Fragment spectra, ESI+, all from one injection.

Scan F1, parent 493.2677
129.1024 32
136.0759 79 C8H10NO+
183.1495 59 C10H19N2O+
211.1445 72 C11H19N2O2+
233.1289 58 C13H17N2O2+
261.1238 86 C14H17N2O3+
283.1292 37 C13H19N2O5+
362.1715 39 C18H24N3O5+ loss of C6H13NO2
380.1823 100 C18H26N3O6+ loss of C6H11NO
493.2689 28 precursor
Interpretation: C24H37N4O7+; most likely C24H36N4O7 as [M+H]+. No structure assigned. RT 2.0 min.
Structure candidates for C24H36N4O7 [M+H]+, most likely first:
  0.09 CC(C)CC(N)C(=O)N1CCCC1C(=O)NC(Cc1ccc(O)cc1)C(=O)NC(C(=O)O)C(C)O (in silico)
  0.04 CCC(C)C(N)C(=O)N1CCCC1C(=O)NC(Cc1ccc(O)cc1)C(=O)NC(C(=O)O)C(C)O (in silico)
  0.87 not listed

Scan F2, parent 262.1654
112.0758 7 C6H10NO+ loss of C6H14O4
113.0597 5 C6H9O2+ loss of C6H15NO3
124.0758 16 C7H10NO+ loss of C5H14O4
130.0864 27 C6H12NO2+ loss of C6H12O3
132.1020 40 C6H14NO2+ loss of C6H10O3
180.1385 13 C11H18NO+ loss of CH6O4
214.1439 22 C11H20NO3+ loss of CH4O2
226.1440 100 C12H20NO3+ loss of 2 H2O
227.1474 8
244.1546 10 C12H22NO4+ loss of H2O
Interpretation: The ion is C12H24NO5+. RT 2.4 min.

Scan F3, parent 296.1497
120.0809 57 C8H10N+ loss of C7H12O5
146.0602 20 C9H8NO+ loss of C6H14O4
164.0708 11 C9H10NO2+ loss of C6H12O3
166.0864 99 C9H12NO2+ loss of C6H10O3
192.0656 33 C10H10NO3+ loss of C5H12O2
214.1228 28 C14H16NO+ loss of CH6O4
248.1284 22 C14H18NO3+ loss of CH4O2
260.1284 100 C15H18NO3+ loss of 2 H2O
261.1319 12
278.1389 7 C15H20NO4+ loss of H2O
Interpretation: C15H22NO5+; most likely C15H21NO5 as [M+H]+. No structure assigned. Class: Carboxylic acids and derivatives. RT 2.7 min.

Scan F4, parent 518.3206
100.0758 12 C5H10NO+
129.1023 16
200.0919 100 C9H14NO4+
201.1236 44 C9H17N2O3+
225.1600 17 C12H21N2O2+
253.1552 10 C13H21N2O3+
301.1391 10 C13H21N2O6+
319.2345 52 C14H31N4O4+ loss of C9H13NO4
400.2085 15 C18H30N3O7+ loss of C5H14N2O
518.3193 70 precursor
Interpretation: C23H44N5O8+; most likely C23H43N5O8 as [M+H]+. No structure assigned. RT 2.1 min.
Structure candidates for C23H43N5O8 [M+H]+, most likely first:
  0.09 NCCCCCN(O)C(=O)CCC(=O)NCCCCCN(O)C(=O)CCC(=O)NCCCCC(=O)O (in silico)
  0.08 CC(C)C(NC(=O)CCC(=O)N(O)CCCCCNC(=O)CCC(=O)N(O)CCCCCN)C(=O)O (in silico)
  0.83 not listed

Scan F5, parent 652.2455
120.0809 7 C8H10N+
132.0809 15 C9H10N+
166.0865 17 C9H12NO2+
178.0865 23 C10H12NO2+
244.0973 14 C14H14NO3+
264.1234 12 C14H18NO4+
292.1183 38 C15H18NO5+
310.1289 100 C15H20NO6+
311.1324 11
472.1821 10 C21H30NO11+ loss of C6H12O6
Interpretation: C27H42NO17+; most likely C27H41NO17 as [M+H]+. No structure assigned. RT 0.6 min.

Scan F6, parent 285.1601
103.0543 26 C8H7+ loss of C9H14N2O2
107.0492 13 C7H7O+ loss of C10H14N2O
120.0809 9 C8H10N+ loss of C9H11NO2
130.0653 4 C9H8N+ loss of C8H13NO2
131.0493 69 C9H7O+ loss of C8H14N2O
132.0526 4
137.1074 64 C8H13N2+ loss of C9H8O2
149.0599 16 C9H9O2+ loss of C8H12N2
245.1287 37 C14H17N2O2+ loss of C3H4
285.1600 100 precursor
Interpretation: The ion is C17H21N2O2+. RT 2.8 min.

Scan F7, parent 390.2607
129.1024 63
130.0864 68 C6H12NO2+
147.1130 100 C6H15N2O2+
216.1596 24 C11H22NO3+ loss of C7H14N2O3
244.1547 24 C12H22NO4+ loss of C6H14N2O2
260.1972 89 C12H26N3O3+ loss of C6H10O3
307.1658 17
354.2391 36 C18H32N3O4+ loss of 2 H2O
355.1871 19
390.2604 66 precursor
Interpretation: C18H36N3O6+; most likely C18H35N3O6 as [M+H]+. No structure assigned. RT 1.1 min.

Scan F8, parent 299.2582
109.1013 13 C8H13+ loss of C10H22O3
111.1169 6 C8H15+ loss of C10H20O3
113.0597 2 C6H9O2+ loss of C12H26O
123.0806 3 C8H11O+ loss of C10H24O2
123.1169 8 C9H15+ loss of C9H20O3
125.1325 2 C9H17+ loss of C9H18O3
137.1326 5 C10H17+ loss of C8H18O3
151.1483 3 C11H19+ loss of C7H16O3
243.2322 9 C15H31O2+ loss of C3H4O
299.2585 100 precursor
Interpretation: The ion is C18H35O3+. RT 7.1 min.

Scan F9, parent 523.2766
118.0864 9 C5H12NO2+
136.0759 100 C8H10NO+
215.1394 53 C10H19N2O3+
229.1187 17 C10H17N2O4+
235.1445 10 C13H19N2O2+
243.1342 83 C11H19N2O4+
245.0770 19 C9H13N2O6+
264.1232 10 C14H18NO4+
277.1184 12 C14H17N2O4+
281.1499 100 C14H21N2O4+
Interpretation: C25H39N4O8+; most likely C25H38N4O8 as [M+H]+. No structure assigned. RT 2.5 min.

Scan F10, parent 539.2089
109.0286 17
126.0551 90 C6H8NO2+
138.0552 56 C7H8NO2+
150.0552 26 C8H8NO2+
168.0658 100 C8H10NO3+
186.0764 19 C8H12NO4+
204.0871 31 C8H14NO5+ HexNAc oxonium
210.0764 38 C10H12NO4+
228.0870 19 C10H14NO5+
318.1189 34 C13H20NO8+
Interpretation: (NAG)(DAM)-None, C21H34N2O14, [M+H]+, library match (level 2). SMILES CC(=O)NC1C(OC2C(COC(C)=O)OC(O)C(NC(C)=O)C2OC(C)C(=O)O)OC(CO)C(O)C1O. (Organic oxygen compounds > Organooxygen compounds). RT 0.7 min.

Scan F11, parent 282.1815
111.0919 3 C6H11N2+ loss of C8H13NO3
120.0810 1 C8H10N+ loss of C6H14N2O3
194.1654 1 C11H20N3+ loss of C3H4O3
195.1494 1 C11H19N2O+ loss of C3H5NO2
223.1082 1 C11H15N2O3+ loss of C3H9N
236.1759 1 C13H22N3O+ loss of CH2O2
238.1917 4 C13H24N3O+ loss of CO2
240.1710 5 C12H22N3O2+ loss of C2H2O
264.1711 3 C14H22N3O2+ loss of H2O
282.1816 100 precursor
Interpretation: C14H24N3O3+; most likely C14H23N3O3 as [M+H]+. No structure assigned. Class: Carboxylic acids and derivatives. RT 0.7 min.

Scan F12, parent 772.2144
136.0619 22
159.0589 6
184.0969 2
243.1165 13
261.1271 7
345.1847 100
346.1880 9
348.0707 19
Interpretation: No confident match or formula. RT 2.9 min.

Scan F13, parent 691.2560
188.0708 8 C11H10NO2+
229.0975 100 C13H13N2O2+
230.1010 9
258.1129 10 C15H16NO3+
276.1234 23 C15H18NO4+
313.1193 8 C17H17N2O4+
331.1295 13 C17H19N2O5+
332.1134 33 C17H18NO6+
349.1400 92 C17H21N2O6+
511.1924 11 C23H31N2O11+ loss of C6H12O6
Interpretation: C29H43N2O17+; most likely C29H42N2O17 as [M+H]+. No structure assigned. RT 0.8 min.

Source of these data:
Source: Streptomyces sp. BK161
Instrument: Q Exactive
Medium: R2A
Strain: Streptomyces sp. BK161
Material: culture supernatant
Method: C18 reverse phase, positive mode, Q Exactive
Extract: methanol-water (1:1)
Dataset: Populus trees 153 microbial isolates
Accession: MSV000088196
